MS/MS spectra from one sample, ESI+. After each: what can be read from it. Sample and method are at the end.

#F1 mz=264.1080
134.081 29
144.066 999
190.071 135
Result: C10H18NO7+; most likely C10H17NO7 as [M+H]+. No structure assigned. Eluted at 1.3 min.
Structure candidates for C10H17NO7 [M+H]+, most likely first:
CC(O)C(NC(CCCC(=O)O)C(=O)O)C(=O)O 10%
2-acetamido-5-(2,3-dihydroxypropoxy)-5-oxopentanoic acid, CC(=O)NC(CCC(=O)OCC(O)CO)C(=O)O 8%
something else 82%
Peak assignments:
144.066 C6H10NO3+
190.071 C7H12NO5+ (loss of C3H6O2)

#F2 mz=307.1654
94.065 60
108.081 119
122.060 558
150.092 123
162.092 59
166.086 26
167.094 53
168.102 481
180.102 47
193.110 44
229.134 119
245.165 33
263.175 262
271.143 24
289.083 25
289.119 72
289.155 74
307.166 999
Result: C16H23N2O4+; most likely C16H22N2O4 as [M+H]+. No structure assigned. Eluted at 1.2 min.
Structure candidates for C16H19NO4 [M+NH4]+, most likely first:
Benzoylecgonine, CN1C2CCC1C(C(=O)O)C(OC(=O)c1ccccc1)C2 14%
something else 86%
Peak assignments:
94.065 C6H8N+
108.081 C7H10N+
122.060 C7H8NO+
150.092 C9H12NO+
162.092 C10H12NO+
166.086 C9H12NO2+
168.102 C9H14NO2+
180.102 C10H14NO2+
229.134 C14H17N2O+ (loss of C2H6O3)
245.165 C15H21N2O+ (loss of CH2O3)
263.175 C15H23N2O2+ (loss of CO2)
289.155 C16H21N2O3+ (loss of H2O)
307.166 precursor

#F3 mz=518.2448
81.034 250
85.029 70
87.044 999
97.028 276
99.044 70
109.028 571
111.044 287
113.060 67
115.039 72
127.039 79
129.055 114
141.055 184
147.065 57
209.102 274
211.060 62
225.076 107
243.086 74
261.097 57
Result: C20H40NO14+; most likely C20H36O14 as [M+NH4]+. No structure assigned. Class: Organooxygen compounds. Eluted at 1.0 min.
Peak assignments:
81.034 C5H5O+
85.029 C4H5O2+
87.044 C4H7O2+
97.028 C5H5O2+
99.044 C5H7O2+
109.028 C6H5O2+
111.044 C6H7O2+
113.060 C6H9O2+
115.039 C5H7O3+
127.039 C6H7O3+
129.055 C6H9O3+
141.055 C7H9O3+
147.065 C6H11O4+
209.102 C8H17O6+
211.060 C10H11O5+
225.076 C11H13O5+
243.086 C11H15O6+
261.097 C11H17O7+

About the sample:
Source given for the study: environmental samples
Mass spectrometer: Q Exactive
Sample: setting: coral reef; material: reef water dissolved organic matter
Dataset: Moorea2021 Diel PearlJam Recharge
